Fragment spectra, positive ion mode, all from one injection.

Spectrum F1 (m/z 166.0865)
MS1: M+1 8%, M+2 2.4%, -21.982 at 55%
124.0869:5 120.0810:100[C8H10N+ (CH2O2 lost)] 103.0544:23[C8H7+ (CH5NO2 lost)]
Annotation: Phenylalanine, C9H11NO2, [M+H]+, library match (level 2). SMILES NC(Cc1ccccc1)C(=O)O Stereochemistry is not determined. Belongs to Organic acids and derivatives > Carboxylic acids and derivatives. tR 6.1 min. Energy setting: 57.

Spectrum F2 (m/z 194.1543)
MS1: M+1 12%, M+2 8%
194.1542:100[C12H20NO+ precursor] 188.9246:2 176.1440:1[C12H18N+ (H2O lost)] 110.0964:1[C7H12N+ (C5H8O lost)] 107.0854:1[C8H11+ (C4H9NO lost)] 98.0965:1[C6H12N+ (C6H8O lost)] 98.0602:2[C5H8NO+ (C7H12 lost)] 96.0808:1[C6H10N+ (C6H10O lost)] 95.0857:2[C7H11+ (C5H9NO lost)] 95.0492:1[C6H7O+ (C6H13N lost)] 93.0698:2[C7H9+] 91.0542:2[C7H7+] 84.0810:2[C5H10N+] 84.0443:2[C4H6NO+] 81.0700:3[C6H9+] 79.0543:3[C6H7+] 70.0653:4[C4H8N+] 69.0698:1[C5H9+] 67.0544:4[C5H7+] 56.0499:1[C3H6N+] 55.0545:2[C4H7+] 55.0181:1[C3H3O+] 53.0388:1[C4H5+]
Annotation: Likely formula C12H19NO ([M+H]+, ion C12H20NO+). Confidence 0.86. tR 6.0 min. Energy setting: 57.
Structure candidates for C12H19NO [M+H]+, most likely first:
- 1-azatricyclo[7.3.1.05,13]tridecan-2-one, O=C1CCC2CCCC3CCCN1C32, p=15%
- 4-methyl-9-azatricyclo[7.3.0.03,5]dodecan-8-one, CC1C2CCC(=O)N3CCCC3CC12, p=6%
- C=CCC1CCCC(=O)N2CCCC12, p=5%
- none of these, p=74%

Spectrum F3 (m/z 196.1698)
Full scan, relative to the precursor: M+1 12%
196.1698:100[C12H22NO+ precursor] 178.1596:1[C12H20N+ (H2O lost)] 133.1013:1[C10H13+ (C2H9NO lost)] 119.0855:1[C9H11+ (C3H11NO lost)] 107.0853:1[C8H11+ (C4H11NO lost)] 105.0697:1[C8H9+ (C4H13NO lost)] 98.0968:1[C6H12N+ (C6H10O lost)] 98.0604:1[C5H8NO+ (C7H14 lost)] 97.0649:1[C6H9O+ (C6H13N lost)] 95.0856:5[C7H11+] 93.0700:2[C7H9+] 91.0545:1[C7H7+] 84.0808:1[C5H10N+] 84.0445:4[C4H6NO+] 83.0855:1[C6H11+] 81.0700:5[C6H9+] 79.0543:3[C6H7+] 70.0652:1[C4H8N+] 69.0700:2[C5H9+] 67.0544:6[C5H7+] 56.0497:1[C3H6N+] 55.0545:6[C4H7+] 55.0180:1[C3H3O+] 53.0388:1[C4H5+]
Annotation: Likely formula C12H21NO ([M+H]+, ion C12H22NO+). Confidence 0.74. tR 5.9 min. Energy setting: 57.
Structure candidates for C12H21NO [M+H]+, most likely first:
- 5-[(E)-oct-1-enyl]pyrrolidin-2-one, CCCCCCC=CC1CCC(=O)N1, p=16%
- none of these, p=84%

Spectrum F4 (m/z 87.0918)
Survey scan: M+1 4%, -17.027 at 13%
87.0918:100[C4H11N2+ precursor] 70.0653:47[C4H8N+ (NH3 lost)] 59.0606:3[C2H7N2+ (C2H4 lost)]
Annotation: The ion is C4H11N2+. Confidence 0.99. tR 5.9 min. Energy setting: 57.

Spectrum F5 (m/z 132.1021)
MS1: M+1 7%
90.9034:19 86.0966:100[C5H12N+ (CH2O2 lost)]
Annotation: Likely formula C6H13NO2 ([M+H]+, ion C6H14NO2+). Class: Carboxylic acids and derivatives. Confidence 0.95. tR 5.9 min. Energy setting: 57.
Structure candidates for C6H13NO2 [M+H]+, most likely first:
- Leucine, CC(C)CC(N)C(=O)O, p=34%
- Norleucine, CCCCC(N)C(=O)O, p=13%
- Isoleucine, CCC(C)C(N)C(=O)O, p=4%
- none of these, p=49%

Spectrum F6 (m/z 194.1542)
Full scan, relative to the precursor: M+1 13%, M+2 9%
194.1542:100[C12H20NO+ precursor] 188.9244:2 176.1433:1[C12H18N+ (H2O lost)] 138.0916:1[C8H12NO+ (C4H8 lost)] 110.0965:1[C7H12N+ (C5H8O lost)] 107.0856:1[C8H11+ (C4H9NO lost)] 98.0600:3[C5H8NO+ (C7H12 lost)] 96.0809:1[C6H10N+ (C6H10O lost)] 95.0857:2[C7H11+ (C5H9NO lost)] 95.0489:1[C6H7O+ (C6H13N lost)] 93.0701:2[C7H9+] 91.0543:2[C7H7+] 84.0808:2[C5H10N+] 84.0445:2[C4H6NO+] 81.0701:3[C6H9+] 79.0543:3[C6H7+] 70.0653:4[C4H8N+] 69.0700:1[C5H9+] 67.0544:3[C5H7+] 56.0497:1[C3H6N+] 55.0545:2[C4H7+] 55.0182:1[C3H3O+] 53.0388:1[C4H5+]
Annotation: Likely formula C12H19NO ([M+H]+, ion C12H20NO+). Confidence 0.86. tR 6.1 min. Energy setting: 57.
Structure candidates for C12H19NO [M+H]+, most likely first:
- 1-azatricyclo[7.3.1.05,13]tridecan-2-one, O=C1CCC2CCCC3CCCN1C32, p=15%
- 4-methyl-9-azatricyclo[7.3.0.03,5]dodecan-8-one, CC1C2CCC(=O)N3CCCC3CC12, p=6%
- C=CCC1CCCC(=O)N2CCCC12, p=5%
- none of these, p=74%

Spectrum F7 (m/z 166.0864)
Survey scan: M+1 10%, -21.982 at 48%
124.0873:6 120.0810:100[C8H10N+ (CH2O2 lost)] 103.0544:22[C8H7+ (CH5NO2 lost)]
Annotation: C9H11NO2, seen as [M+H]+. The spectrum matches Phenylalanine, NC(Cc1ccccc1)C(=O)O (MSI level 2). Isomers are not excluded. (Carboxylic acids and derivatives). tR 5.9 min. Energy setting: 57.

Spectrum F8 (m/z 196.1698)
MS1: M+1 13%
196.1698:100[C12H22NO+ precursor] 178.1585:1[C12H20N+ (H2O lost)] 161.1326:1[C12H17+ (H2O + NH3 lost)] 149.1323:1[C11H17+ (CH5NO lost)] 133.1013:1[C10H13+ (C2H9NO lost)] 119.0852:1[C9H11+ (C3H11NO lost)] 107.0851:1[C8H11+ (C4H11NO lost)] 105.0698:1[C8H9+ (C4H13NO lost)] 98.0600:1[C5H8NO+ (C7H14 lost)] 97.0649:1[C6H9O+ (C6H13N lost)] 95.0856:4[C7H11+] 93.0700:1[C7H9+] 91.0544:2[C7H7+] 84.0807:1[C5H10N+] 84.0445:4[C4H6NO+] 83.0857:1[C6H11+] 81.0700:5[C6H9+] 79.0542:2[C6H7+] 70.0653:1[C4H8N+] 69.0698:2[C5H9+] 67.0544:6[C5H7+] 65.0385:1[C5H5+] 56.0497:1[C3H6N+] 55.0545:5[C4H7+] 55.0180:1[C3H3O+] 53.0388:1[C4H5+]
Annotation: Likely formula C12H21NO ([M+H]+, ion C12H22NO+). Confidence 0.74. tR 6.0 min. Energy setting: 57.
Structure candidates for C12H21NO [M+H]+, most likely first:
- 5-[(E)-oct-1-enyl]pyrrolidin-2-one, CCCCCCC=CC1CCC(=O)N1, p=16%
- none of these, p=84%

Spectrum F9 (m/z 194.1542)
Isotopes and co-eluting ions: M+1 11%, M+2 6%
194.1542:100[C12H20NO+ precursor] 188.9248:2 176.1435:1[C12H18N+ (H2O lost)] 110.0968:1[C7H12N+ (C5H8O lost)] 98.0602:2[C5H8NO+ (C7H12 lost)] 96.0807:1[C6H10N+ (C6H10O lost)] 95.0855:2[C7H11+ (C5H9NO lost)] 95.0491:1[C6H7O+ (C6H13N lost)] 93.0700:2[C7H9+] 91.0545:2[C7H7+] 84.0810:2[C5H10N+] 84.0446:2[C4H6NO+] 81.0701:3[C6H9+] 79.0544:3[C6H7+] 70.0652:4[C4H8N+] 69.0700:1[C5H9+] 67.0544:4[C5H7+] 56.0498:1[C3H6N+] 55.0545:1[C4H7+] 55.0182:1[C3H3O+]
Annotation: Likely formula C12H19NO ([M+H]+, ion C12H20NO+). Confidence 0.86. tR 6.0 min. Energy setting: 57.
Structure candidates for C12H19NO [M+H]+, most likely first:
- 1-azatricyclo[7.3.1.05,13]tridecan-2-one, O=C1CCC2CCCC3CCCN1C32, p=15%
- 4-methyl-9-azatricyclo[7.3.0.03,5]dodecan-8-one, CC1C2CCC(=O)N3CCCC3CC12, p=6%
- C=CCC1CCCC(=O)N2CCCC12, p=5%
- none of these, p=74%

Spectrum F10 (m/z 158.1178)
141.0007:45 112.1122:4[C7H14N+ (CH2O2 lost)] 105.0449:35 95.0493:100[C6H7O+ (C2H9NO lost)] 81.0336:7[C5H5O+ (C3H11NO lost)] 77.0387:17[C6H5+ (C2H11NO2 lost)] 53.0389:64[C4H5+] 51.0233:9[C4H3+] 50.0154:6
Annotation: The ion is C8H16NO2+. Confidence 0.98. tR 6.1 min. Energy setting: 57.

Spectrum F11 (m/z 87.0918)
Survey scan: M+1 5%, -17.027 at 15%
87.0918:100[C4H11N2+ precursor] 70.0653:43[C4H8N+ (NH3 lost)] 59.0606:4[C2H7N2+ (C2H4 lost)]
Annotation: The ion is C4H11N2+. Confidence 0.99. tR 6.0 min. Energy setting: 57.

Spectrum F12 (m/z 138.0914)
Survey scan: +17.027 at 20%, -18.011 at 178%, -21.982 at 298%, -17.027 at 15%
138.0914:48[C8H12NO+ precursor] 110.0600:94[C6H8NO+ (C2H4 lost)] 109.0525:100[C6H7NO+•] 58.8941:14
Annotation: Likely formula C8H11NO ([M+H]+, ion C8H12NO+). Confidence 0.97. tR 5.9 min. Energy setting: 57.
Structure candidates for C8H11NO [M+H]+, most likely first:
- o-phenetidine, CCOc1ccccc1N, p=30%
- p-phenetidine, CCOc1ccc(N)cc1, p=24%
- 3-ethoxyaniline, CCOc1cccc(N)c1, p=6%
- none of these, p=40%

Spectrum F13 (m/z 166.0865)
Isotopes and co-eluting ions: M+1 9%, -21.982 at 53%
124.0871:7 120.0809:100[C8H10N+ (CH2O2 lost)] 103.0544:23[C8H7+ (CH5NO2 lost)] 91.0543:4[C7H7+ (C2H5NO2 lost)]
Annotation: C9H11NO2, seen as [M+H]+. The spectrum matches Phenylalanine, NC(Cc1ccccc1)C(=O)O (MSI level 2). No standard was run, so an isomer is possible. Class: Organic acids and derivatives / Carboxylic acids and derivatives. tR 6.0 min. Energy setting: 57.

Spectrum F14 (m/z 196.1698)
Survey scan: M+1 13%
196.1698:100[C12H22NO+ precursor] 178.1591:1[C12H20N+ (H2O lost)] 161.1332:1 149.1329:1 119.0853:1[C9H11+ (C3H11NO lost)] 109.1010:1[C8H13+ (C4H9NO lost)] 105.0699:1[C8H9+ (C4H13NO lost)] 98.0964:1[C6H12N+ (C6H10O lost)] 98.0603:1[C5H8NO+ (C7H14 lost)] 97.1012:1[C7H13+ (C5H9NO lost)] 97.0650:1[C6H9O+ (C6H13N lost)] 95.0856:6[C7H11+] 93.0699:1[C7H9+] 91.0543:2[C7H7+] 84.0807:1[C5H10N+] 84.0445:5[C4H6NO+] 83.0857:2[C6H11+] 81.0699:7[C6H9+] 79.0543:3[C6H7+] 70.0654:2[C4H8N+] 69.0700:3[C5H9+] 67.0544:9[C5H7+] 65.0390:1[C5H5+] 57.0700:1[C4H9+] 56.0496:1[C3H6N+] 55.0545:7[C4H7+] 55.0180:1[C3H3O+] 53.0388:1[C4H5+]
Annotation: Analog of Azacyclotridecan-2-one (O=C1CCCCCCCCCCCN1); mass difference -2.0157, -H2. Formula C12H21NO, [M+H]+. Likely change: two fewer hydrogens (one more ring or double bond). The scaffold is a hypothesis. tR 6.1 min. Energy setting: 57.

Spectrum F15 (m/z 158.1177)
141.0007:46 112.1122:5[C7H14N+ (CH2O2 lost)] 105.0449:35 95.0492:100[C6H7O+ (C2H9NO lost)] 81.0336:7[C5H5O+ (C3H11NO lost)] 77.0387:19[C6H5+ (C2H11NO2 lost)] 53.0389:65[C4H5+] 51.0232:10[C4H3+] 50.0154:5
Annotation: The ion is C8H16NO2+. Confidence 0.98. tR 5.9 min. Energy setting: 57.

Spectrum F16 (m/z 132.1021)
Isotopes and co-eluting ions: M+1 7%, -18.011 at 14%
90.9033:22 86.0965:100[C5H12N+ (CH2O2 lost)] 69.0700:5[C5H9+ (CH5NO2 lost)]
Annotation: Likely formula C6H13NO2 ([M+H]+, ion C6H14NO2+). Class: Carboxylic acids and derivatives. Confidence 0.95. tR 6.0 min. Energy setting: 57.
Structure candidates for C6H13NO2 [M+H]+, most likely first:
- Leucine, CC(C)CC(N)C(=O)O, p=34%
- Norleucine, CCCCC(N)C(=O)O, p=14%
- Isoleucine, CCC(C)C(N)C(=O)O, p=3%
- none of these, p=49%

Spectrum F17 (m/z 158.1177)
141.0007:44 105.0449:35 95.0493:100[C6H7O+ (C2H9NO lost)] 81.0336:7[C5H5O+ (C3H11NO lost)] 77.0387:18[C6H5+ (C2H11NO2 lost)] 53.0389:68[C4H5+] 51.0233:12[C4H3+] 50.0154:5
Annotation: The ion is C8H16NO2+. Confidence 0.98. tR 6.1 min. Energy setting: 57.

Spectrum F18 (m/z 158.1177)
141.0006:45 112.1122:5[C7H14N+ (CH2O2 lost)] 105.0448:37 95.0492:100[C6H7O+ (C2H9NO lost)] 81.0336:8[C5H5O+ (C3H11NO lost)] 77.0387:17[C6H5+ (C2H11NO2 lost)] 53.0389:67[C4H5+] 51.0232:11[C4H3+] 50.0154:5
Annotation: The ion is C8H16NO2+. Confidence 0.98. tR 6.0 min. Energy setting: 57.

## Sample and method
Source given for the study: Eggerthella lenta
Instrument: Thermo Q Exactive HF hybrid Orbitrap
This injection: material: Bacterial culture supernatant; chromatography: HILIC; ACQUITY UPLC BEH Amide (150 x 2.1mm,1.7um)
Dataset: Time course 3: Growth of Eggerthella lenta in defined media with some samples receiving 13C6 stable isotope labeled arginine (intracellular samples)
